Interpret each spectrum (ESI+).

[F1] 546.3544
{Peak: 86.0968, Intensity: 2054 "C5H12N+"; Peak: 89.0598, Intensity: 519; Peak: 104.1072, Intensity: 10000 "C5H14NO+"; Peak: 105.1112, Intensity: 300; Peak: 146.9820, Intensity: 2301 "C2H5NaO4P+"; Peak: 176.2232, Intensity: 258; Peak: 184.0737, Intensity: 3127; Peak: 185.0773, Intensity: 278; Peak: 341.3065, Intensity: 1221 "C21H41O3+"; Peak: 487.2806, Intensity: 2482 "C23H45NaO7P+"; Peak: 546.3536, Intensity: 1074 "precursor"}
Call: [M+Na]+ of LPC 18:0, C26H54NO7P; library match, given at the level the spectrum supports. RT = 429 s

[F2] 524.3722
{Peak: 60.0814, Intensity: 386; Peak: 86.0967, Intensity: 1647 "C5H12N+"; Peak: 104.1072, Intensity: 6777 "C5H14NO+"; Peak: 105.1105, Intensity: 178; Peak: 125.0001, Intensity: 618 "C2H6O4P+"; Peak: 184.0738, Intensity: 10000 "C5H15NO4P+"; Peak: 185.0773, Intensity: 266; Peak: 258.1119, Intensity: 108; Peak: 341.3070, Intensity: 167; Peak: 506.3614, Intensity: 380; Peak: 524.3728, Intensity: 1024 "precursor"}
Call: LPC 18:0, C26H54NO7P, [M+H]+; lysophosphatidylcholine by its class-specific fragments. RT = 429 s

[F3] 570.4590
{Peak: 64.8968, Intensity: 151; Peak: 71.0858, Intensity: 150; Peak: 87.0443, Intensity: 267; Peak: 89.0600, Intensity: 10000 "C4H9O2+"; Peak: 104.1071, Intensity: 220; Peak: 107.0707, Intensity: 188; Peak: 131.0702, Intensity: 193; Peak: 133.0863, Intensity: 7241 "C6H13O3+"; Peak: 172.8324, Intensity: 168; Peak: 177.1124, Intensity: 1892 "C8H17O4+"; Peak: 221.1378, Intensity: 213; Peak: 283.1733, Intensity: 181; Peak: 304.3401, Intensity: 202; Peak: 371.2285, Intensity: 1849 "C16H35O9+"}
Call: Likely formula C29H60O9 ([M+NH4]+, ion C29H64NO9+). Class: Organooxygen compounds. (p = 0.96). RT = 434 s.
Candidates for C29H60O9 [M+NH4]+, with the chance of each: 0.26 CCCCCCCCCCCC(C)OCCOCCOCCOCCOCCOCCOCCOCCO | 0.14 CCCCCCCCCCCCCOCCOCCOCCOCCOCCOCCOCCOCCO | 0.04 CCCCCCCCCCC(CC)OCCOCCOCCOCCOCCOCCOCCOCCO (in silico) | 0.03 CCCCCCC(CCCCCC)OCCOCCOCCOCCOCCOCCOCCOCCO (in silico) | 0.53 other

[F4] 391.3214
{Peak: 55.0549, Intensity: 302; Peak: 67.0544, Intensity: 260; Peak: 69.0705, Intensity: 1401 "C5H9+"; Peak: 81.0701, Intensity: 367; Peak: 83.0859, Intensity: 1215 "C6H11+"; Peak: 95.0856, Intensity: 330; Peak: 97.1013, Intensity: 1283 "C7H13+"; Peak: 123.0443, Intensity: 10000 "C7H7O2+"; Peak: 137.0598, Intensity: 683 "C8H9O2+"; Peak: 149.0238, Intensity: 406; Peak: 149.0603, Intensity: 3145 "C9H9O2+"; Peak: 163.0758, Intensity: 5269 "C10H11O2+"; Peak: 373.3104, Intensity: 1149 "C25H41O2+"; Peak: 391.3235, Intensity: 1229 "precursor"}
Call: Composition C25H43O3+; not identified further. (p = 1.00). RT = 436 s.
Candidates for C25H42O3 [M+H]+, with the chance of each: 0.10 1-(3,5-dihydroxyphenyl)nonadecan-2-one, CCCCCCCCCCCCCCCCCC(=O)Cc1cc(O)cc(O)c1 | 0.03 OCCCCCCCCCCC=CCCCCCCCc1cc(O)cc(O)c1 (in silico) | 0.87 other

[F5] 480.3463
{Peak: 60.0814, Intensity: 769 "C3H10N+"; Peak: 62.0607, Intensity: 443; Peak: 69.0705, Intensity: 432 "C5H9+"; Peak: 83.0862, Intensity: 439 "C6H11+"; Peak: 86.0969, Intensity: 3831 "C5H12N+"; Peak: 97.1016, Intensity: 622 "C7H13+"; Peak: 104.1073, Intensity: 10000 "C5H14NO+"; Peak: 125.0001, Intensity: 1642 "C2H6O4P+"; Peak: 181.0268, Intensity: 1019 "C5H10O5P+"; Peak: 184.0735, Intensity: 4077 "C5H15NO4P+"; Peak: 240.0992, Intensity: 489 "C8H19NO5P+"; Peak: 339.2894, Intensity: 4360 "C21H39O3+"; Peak: 340.2892, Intensity: 489; Peak: 480.3499, Intensity: 6904 "precursor"}
Call: Lipid LPC O-16:1 (C24H50NO6P, [M+H]+), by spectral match. RT = 437 s

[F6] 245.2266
{Peak: 81.0703, Intensity: 1908 "C6H9+"; Peak: 95.0860, Intensity: 2418 "C7H11+"; Peak: 105.0700, Intensity: 1710 "C8H9+"; Peak: 107.0859, Intensity: 1851 "C8H11+"; Peak: 118.9675, Intensity: 1836; Peak: 119.0858, Intensity: 2101 "C9H11+"; Peak: 121.1014, Intensity: 1764 "C9H13+"; Peak: 133.1016, Intensity: 2876 "C10H13+"; Peak: 147.1174, Intensity: 2283 "C11H15+"; Peak: 161.1332, Intensity: 2625 "C12H17+"; Peak: 175.1488, Intensity: 2450 "C13H19+"; Peak: 230.8917, Intensity: 1775; Peak: 235.8966, Intensity: 2856; Peak: 245.2269, Intensity: 10000 "precursor"}
Call: Composition C18H29+; not identified further. (p = 0.96). RT = 440 s.
Candidates for C18H30O [M+H-H2O]+, with the chance of each: 0.14 octadeca-7,9,12,15-tetraen-6-ol, CCC=CCC=CCC=CC=CC(O)CCCCC | 0.09 octadeca-4,6,9,12-tetraen-3-ol, CCCCCC=CCC=CCC=CC=CC(O)CC | 0.77 other

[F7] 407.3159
{Peak: 57.0704, Intensity: 320; Peak: 69.0701, Intensity: 281; Peak: 81.0702, Intensity: 249; Peak: 95.0857, Intensity: 246; Peak: 113.0001, Intensity: 852; Peak: 123.0443, Intensity: 10000 "C7H7O2+"; Peak: 124.0483, Intensity: 259; Peak: 137.0603, Intensity: 222; Peak: 149.0604, Intensity: 275; Peak: 163.0761, Intensity: 215; Peak: 169.0262, Intensity: 2900; Peak: 361.3127, Intensity: 380; Peak: 389.3055, Intensity: 5039 "C25H41O3+"; Peak: 390.3104, Intensity: 392}
Call: Likely formula C25H42O4 ([M+H]+, ion C25H43O4+). (p = 0.99). RT = 442 s.
Candidates for C25H42O4 [M+H]+, with the chance of each: 0.11 O=C(O)CCCCCCCCCCCCCCCCCCc1cc(O)cc(O)c1 (in silico) | 0.89 other

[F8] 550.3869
{Peak: 60.0815, Intensity: 412 "C3H10N+"; Peak: 86.0967, Intensity: 1915 "C5H12N+"; Peak: 97.9233, Intensity: 352; Peak: 104.1070, Intensity: 6924 "C5H14NO+"; Peak: 124.9998, Intensity: 545 "C2H6O4P+"; Peak: 148.1303, Intensity: 330; Peak: 182.2169, Intensity: 327; Peak: 184.0736, Intensity: 10000 "C5H15NO4P+"; Peak: 550.3870, Intensity: 781 "precursor"}
Call: Level 3: LPC 20:1 | C28H56NO7P | [M+H]+. RT = 442 s

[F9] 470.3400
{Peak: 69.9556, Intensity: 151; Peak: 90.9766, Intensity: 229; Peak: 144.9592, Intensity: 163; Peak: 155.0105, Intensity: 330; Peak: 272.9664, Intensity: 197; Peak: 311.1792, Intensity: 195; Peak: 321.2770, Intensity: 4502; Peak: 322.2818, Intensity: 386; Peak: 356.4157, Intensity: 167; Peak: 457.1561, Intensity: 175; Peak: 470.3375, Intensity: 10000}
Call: No annotation. RT = 444 s

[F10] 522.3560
{Peak: 60.0813, Intensity: 369; Peak: 86.0967, Intensity: 1763 "C5H12N+"; Peak: 104.1071, Intensity: 6270 "C5H14NO+"; Peak: 105.1106, Intensity: 118; Peak: 125.0001, Intensity: 640 "C2H6O4P+"; Peak: 184.0737, Intensity: 10000 "C5H15NO4P+"; Peak: 185.0776, Intensity: 103; Peak: 504.3465, Intensity: 358; Peak: 522.3554, Intensity: 877 "precursor"}
Call: lysophosphatidylcholine; LPC 18:1; C26H52NO7P; [M+H]+. RT = 447 s

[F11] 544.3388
{Peak: 66.9689, Intensity: 436; Peak: 70.0076, Intensity: 429; Peak: 86.0966, Intensity: 2289 "C5H12N+"; Peak: 95.0862, Intensity: 551 "C7H11+"; Peak: 104.1072, Intensity: 10000 "C5H14NO+"; Peak: 146.9822, Intensity: 2144 "C2H5NaO4P+"; Peak: 171.1738, Intensity: 483; Peak: 184.0741, Intensity: 515; Peak: 406.8757, Intensity: 553; Peak: 485.2648, Intensity: 3599 "C23H43NaO7P+"; Peak: 535.8832, Intensity: 644}
Call: LPC 18:1, C26H52NO7P, [M+Na]+ (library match). Compound class: lysophosphatidylcholine. RT = 449 s

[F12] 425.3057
{Peak: 52.0815, Intensity: 652; Peak: 76.0880, Intensity: 843; Peak: 95.0855, Intensity: 1180 "C7H11+"; Peak: 109.1014, Intensity: 1060 "C8H13+"; Peak: 151.0753, Intensity: 10000 "C9H11O2+"; Peak: 177.0923, Intensity: 859 "C11H13O2+"; Peak: 191.1063, Intensity: 1366 "C12H15O2+"; Peak: 350.2917, Intensity: 787; Peak: 365.1985, Intensity: 884; Peak: 425.3089, Intensity: 1345 "precursor"}
Call: Composition C28H41O3+; not identified further. (p = 0.98). RT = 449 s

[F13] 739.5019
{Peak: 59.0496, Intensity: 661 "C3H7O+"; Peak: 68.8801, Intensity: 143; Peak: 69.0704, Intensity: 201; Peak: 70.0655, Intensity: 187; Peak: 74.0606, Intensity: 155; Peak: 86.0967, Intensity: 10000 "C5H12N+"; Peak: 116.0708, Intensity: 2488 "C5H10NO2+"; Peak: 120.0810, Intensity: 2883 "C8H10N+"; Peak: 152.0998, Intensity: 150; Peak: 233.1656, Intensity: 289; Peak: 263.1392, Intensity: 1395 "C14H19N2O3+"; Peak: 314.1557, Intensity: 151; Peak: 346.2738, Intensity: 204; Peak: 459.3590, Intensity: 1669 "C28H47N2O3+"}
Call: Likely formula C42H66N4O7 ([M+H]+, ion C42H67N4O7+). Class: Carboxylic acids and derivatives. (p = 0.92). RT = 450 s.
Candidates for C42H66N4O7 [M+H]+, with the chance of each: 0.18 CCCCCC=CCC=CCCCCCCCC(=O)NC(C(=O)NC(C(=O)NC(Cc1ccccc1)C(=O)N1CCCC1C(=O)O)C(C)CC)C(C)O (in silico) | 0.82 other

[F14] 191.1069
{Peak: 57.9281, Intensity: 153; Peak: 78.8966, Intensity: 154; Peak: 113.0844, Intensity: 147; Peak: 135.0809, Intensity: 1603 "C9H11O+"; Peak: 145.1013, Intensity: 284 "C11H13+"; Peak: 163.1120, Intensity: 1379 "C11H15O+"; Peak: 173.0966, Intensity: 1071 "C12H13O+"; Peak: 176.0840, Intensity: 734 "C11H12O2+•"; Peak: 191.1070, Intensity: 10000 "precursor"}
Call: Composition C12H15O2+; not identified further. (p = 1.00). RT = 450 s

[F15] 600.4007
{Peak: 59.0496, Intensity: 433 "C3H7O+"; Peak: 86.0967, Intensity: 953 "C5H12N+"; Peak: 104.1072, Intensity: 10000 "C5H14NO+"; Peak: 146.9822, Intensity: 2284 "C2H5NaO4P+"; Peak: 149.0739, Intensity: 399; Peak: 182.8721, Intensity: 424; Peak: 541.3287, Intensity: 2729 "C27H51NaO7P+"; Peak: 600.3964, Intensity: 606 "precursor"}
Call: Likely formula C30H60NO7P ([M+Na]+, ion C30H60NNaO7P+). Class: Glycerophospholipids. (p = 0.98). RT = 453 s

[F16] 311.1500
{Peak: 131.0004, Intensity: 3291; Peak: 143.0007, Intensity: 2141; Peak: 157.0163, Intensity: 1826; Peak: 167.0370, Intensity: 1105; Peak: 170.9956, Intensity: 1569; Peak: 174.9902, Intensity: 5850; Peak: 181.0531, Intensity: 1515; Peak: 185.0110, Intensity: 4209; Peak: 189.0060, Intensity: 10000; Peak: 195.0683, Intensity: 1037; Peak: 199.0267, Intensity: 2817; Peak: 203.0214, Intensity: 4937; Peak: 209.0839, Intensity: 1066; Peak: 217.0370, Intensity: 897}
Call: Not annotated. RT = 454 s

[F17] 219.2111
{Peak: 67.0547, Intensity: 1615 "C5H7+"; Peak: 69.0703, Intensity: 938 "C5H9+"; Peak: 79.0546, Intensity: 1715 "C6H7+"; Peak: 81.0700, Intensity: 4541 "C6H9+"; Peak: 93.0700, Intensity: 3599 "C7H9+"; Peak: 95.0856, Intensity: 3032 "C7H11+"; Peak: 107.0856, Intensity: 3865 "C8H11+"; Peak: 109.1015, Intensity: 2515 "C8H13+"; Peak: 121.1013, Intensity: 6187 "C9H13+"; Peak: 123.1174, Intensity: 1760 "C9H15+"; Peak: 135.1168, Intensity: 5830 "C10H15+"; Peak: 149.1331, Intensity: 4153 "C11H17+"; Peak: 163.1484, Intensity: 2900 "C12H19+"; Peak: 219.2113, Intensity: 10000 "precursor"}
Call: Composition C16H27+; not identified further. (p = 1.00). RT = 454 s

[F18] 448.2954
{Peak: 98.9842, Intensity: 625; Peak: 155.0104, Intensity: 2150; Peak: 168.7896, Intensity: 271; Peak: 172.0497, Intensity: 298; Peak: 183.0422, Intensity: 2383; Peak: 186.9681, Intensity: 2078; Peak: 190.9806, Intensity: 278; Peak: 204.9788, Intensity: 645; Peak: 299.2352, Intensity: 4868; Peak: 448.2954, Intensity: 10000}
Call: Not annotated. RT = 455 s

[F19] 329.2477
{Peak: 81.0702, Intensity: 1459 "C6H9+"; Peak: 93.0701, Intensity: 1378 "C7H9+"; Peak: 95.0857, Intensity: 1425 "C7H11+"; Peak: 107.0857, Intensity: 1214 "C8H11+"; Peak: 109.1016, Intensity: 958 "C8H13+"; Peak: 119.0858, Intensity: 1146 "C9H11+"; Peak: 121.1014, Intensity: 1416 "C9H13+"; Peak: 131.0858, Intensity: 1135 "C10H11+"; Peak: 133.1015, Intensity: 1215 "C10H13+"; Peak: 135.1171, Intensity: 1075 "C10H15+"; Peak: 145.1015, Intensity: 1232 "C11H13+"; Peak: 161.1328, Intensity: 1075 "C12H17+"; Peak: 175.1484, Intensity: 972 "C13H19+"; Peak: 329.2480, Intensity: 10000 "precursor"}
Call: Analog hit: 2-Androstenone | CC12CCC3C(CCC4CC=CCC43C)C1CCC2=O | [M+H]+ | delta +56.0262 | +C3H4O. Formula C22H32O2, [M+H]+. The scaffold is a hypothesis. RT = 457 s

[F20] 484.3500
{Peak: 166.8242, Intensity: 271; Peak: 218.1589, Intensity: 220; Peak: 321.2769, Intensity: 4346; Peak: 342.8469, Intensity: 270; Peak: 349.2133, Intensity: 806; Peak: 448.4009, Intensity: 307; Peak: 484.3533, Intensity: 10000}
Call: No annotation. RT = 464 s

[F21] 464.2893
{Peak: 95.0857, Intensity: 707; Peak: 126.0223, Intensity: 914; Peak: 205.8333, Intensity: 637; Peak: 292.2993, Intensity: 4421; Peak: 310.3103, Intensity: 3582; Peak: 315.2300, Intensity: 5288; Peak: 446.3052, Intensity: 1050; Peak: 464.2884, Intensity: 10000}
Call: No annotation. RT = 464 s

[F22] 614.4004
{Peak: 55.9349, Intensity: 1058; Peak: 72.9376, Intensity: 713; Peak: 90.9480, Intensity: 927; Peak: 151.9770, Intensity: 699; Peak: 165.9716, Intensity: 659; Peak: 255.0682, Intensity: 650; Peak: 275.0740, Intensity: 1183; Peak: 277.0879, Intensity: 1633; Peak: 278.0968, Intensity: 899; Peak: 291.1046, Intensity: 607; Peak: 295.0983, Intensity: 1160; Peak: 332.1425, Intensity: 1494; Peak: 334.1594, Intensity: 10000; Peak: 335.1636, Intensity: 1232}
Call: No annotation. RT = 465 s

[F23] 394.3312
{Peak: 57.0707, Intensity: 344; Peak: 86.0966, Intensity: 10000 "C5H12N+"; Peak: 95.0858, Intensity: 483 "C7H11+"; Peak: 109.1012, Intensity: 382 "C8H13+"; Peak: 112.9999, Intensity: 395; Peak: 123.0442, Intensity: 1555 "C7H7O2+"; Peak: 132.1022, Intensity: 9541 "C6H14NO2+"; Peak: 325.2120, Intensity: 845; Peak: 326.2164, Intensity: 706; Peak: 348.3282, Intensity: 764; Peak: 394.3322, Intensity: 1353 "precursor"}
Call: FA 18:2 amide of leucine, C24H43NO3, [M+H]+ (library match). Compound class: N-acyl amide. RT = 467 s

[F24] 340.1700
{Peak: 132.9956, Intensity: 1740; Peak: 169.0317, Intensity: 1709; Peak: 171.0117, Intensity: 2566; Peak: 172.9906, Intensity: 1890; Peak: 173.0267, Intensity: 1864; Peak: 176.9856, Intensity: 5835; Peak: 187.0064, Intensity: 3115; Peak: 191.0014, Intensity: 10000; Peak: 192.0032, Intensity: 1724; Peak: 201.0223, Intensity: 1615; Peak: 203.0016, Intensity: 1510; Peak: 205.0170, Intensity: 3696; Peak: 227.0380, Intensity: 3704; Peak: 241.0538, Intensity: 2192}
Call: Unassigned. RT = 467 s

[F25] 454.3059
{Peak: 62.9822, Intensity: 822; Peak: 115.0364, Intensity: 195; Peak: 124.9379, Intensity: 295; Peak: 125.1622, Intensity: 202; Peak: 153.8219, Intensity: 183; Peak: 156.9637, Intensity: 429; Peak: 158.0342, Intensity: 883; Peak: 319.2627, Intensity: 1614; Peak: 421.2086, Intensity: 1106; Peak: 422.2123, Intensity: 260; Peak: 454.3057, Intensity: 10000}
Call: No annotation. RT = 470 s

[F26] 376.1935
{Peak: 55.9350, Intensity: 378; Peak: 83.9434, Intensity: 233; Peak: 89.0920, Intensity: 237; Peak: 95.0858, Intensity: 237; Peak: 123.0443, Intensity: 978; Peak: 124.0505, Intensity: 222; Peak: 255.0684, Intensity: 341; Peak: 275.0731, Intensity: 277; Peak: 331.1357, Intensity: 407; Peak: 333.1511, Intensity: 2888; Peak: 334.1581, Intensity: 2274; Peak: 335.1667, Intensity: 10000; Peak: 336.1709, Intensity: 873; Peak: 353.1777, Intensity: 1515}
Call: No confident match or formula. RT = 471 s

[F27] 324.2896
{Peak: 55.0548, Intensity: 525 "C4H7+"; Peak: 62.0606, Intensity: 10000 "C2H8NO+"; Peak: 67.0547, Intensity: 971 "C5H7+"; Peak: 80.0230, Intensity: 457; Peak: 81.0702, Intensity: 883 "C6H9+"; Peak: 95.0861, Intensity: 840 "C7H11+"; Peak: 107.0856, Intensity: 603 "C8H11+"; Peak: 109.1012, Intensity: 677 "C8H13+"; Peak: 184.8895, Intensity: 893; Peak: 305.2484, Intensity: 516; Peak: 306.2829, Intensity: 543; Peak: 324.2925, Intensity: 826 "precursor"}
Call: Lipid NAE 18:2 (C20H37NO2, [M+H]+); chains and positions are not fixed. (p = 0.96). RT = 473 s

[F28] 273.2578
{Peak: 81.0702, Intensity: 2976 "C6H9+"; Peak: 95.0858, Intensity: 3337 "C7H11+"; Peak: 107.0857, Intensity: 2297 "C8H11+"; Peak: 109.1016, Intensity: 3108 "C8H13+"; Peak: 121.1014, Intensity: 2206 "C9H13+"; Peak: 123.1172, Intensity: 2280 "C9H15+"; Peak: 135.1170, Intensity: 2236 "C10H15+"; Peak: 149.1326, Intensity: 3750 "C11H17+"; Peak: 161.1328, Intensity: 1764 "C12H17+"; Peak: 163.1484, Intensity: 2144 "C12H19+"; Peak: 189.1642, Intensity: 2615 "C14H21+"; Peak: 203.1807, Intensity: 1760 "C15H23+"; Peak: 217.1958, Intensity: 2324 "C16H25+"; Peak: 273.2582, Intensity: 10000 "precursor"}
Call: Composition C20H33+; not identified further. (p = 1.00). RT = 474 s

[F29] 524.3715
{Peak: 60.0813, Intensity: 406 "C3H10N+"; Peak: 86.0966, Intensity: 1670 "C5H12N+"; Peak: 104.1071, Intensity: 6338 "C5H14NO+"; Peak: 105.1108, Intensity: 229; Peak: 124.9998, Intensity: 753 "C2H6O4P+"; Peak: 155.0109, Intensity: 118; Peak: 171.0733, Intensity: 100; Peak: 184.0736, Intensity: 10000 "C5H15NO4P+"; Peak: 185.0776, Intensity: 425; Peak: 341.3069, Intensity: 152; Peak: 385.7789, Intensity: 112; Peak: 506.3604, Intensity: 384; Peak: 524.3714, Intensity: 836 "precursor"}
Call: Fragments are those of a lysophosphatidylcholine. Mass fits LPC 18:0, C26H54NO7P, as [M+H]+. The spectrum gives chain length, not branching or attachment site. RT = 477 s

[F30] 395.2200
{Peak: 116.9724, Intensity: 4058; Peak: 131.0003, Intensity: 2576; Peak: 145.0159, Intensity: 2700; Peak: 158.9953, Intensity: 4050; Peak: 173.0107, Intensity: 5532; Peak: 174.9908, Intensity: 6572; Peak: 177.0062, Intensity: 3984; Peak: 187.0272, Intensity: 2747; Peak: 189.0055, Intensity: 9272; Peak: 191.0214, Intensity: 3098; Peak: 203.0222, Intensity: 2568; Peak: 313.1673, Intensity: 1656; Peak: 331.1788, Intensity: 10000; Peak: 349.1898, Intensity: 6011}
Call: No annotation. RT = 485 s

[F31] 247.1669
{Peak: 81.0701, Intensity: 417 "C6H9+"; Peak: 100.0768, Intensity: 318; Peak: 119.0367, Intensity: 316; Peak: 121.1016, Intensity: 508; Peak: 124.0871, Intensity: 10000 "C6H10N3+"; Peak: 125.0901, Intensity: 418; Peak: 134.9332, Intensity: 293; Peak: 135.1169, Intensity: 582}
Call: Composition C12H19N6+; not identified further. (p = 0.98). RT = 486 s

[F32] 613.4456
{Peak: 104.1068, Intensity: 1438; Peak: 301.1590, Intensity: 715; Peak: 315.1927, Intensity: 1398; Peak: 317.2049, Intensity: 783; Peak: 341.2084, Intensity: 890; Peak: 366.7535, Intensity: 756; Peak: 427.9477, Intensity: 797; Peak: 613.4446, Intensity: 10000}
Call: Unknown. RT = 492 s

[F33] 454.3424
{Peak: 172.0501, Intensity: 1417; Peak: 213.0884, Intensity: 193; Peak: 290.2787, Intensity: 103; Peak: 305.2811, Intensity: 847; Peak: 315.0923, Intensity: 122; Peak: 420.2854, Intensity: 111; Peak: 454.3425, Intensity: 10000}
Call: No confident match or formula. RT = 500 s

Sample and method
Source: Mus musculus
Instrument: Q Exactive
Method: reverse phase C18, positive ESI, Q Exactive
Extract: methanol-water (1:1)
Material: colon
Study: ABX 3D Mouse Plates 1-16
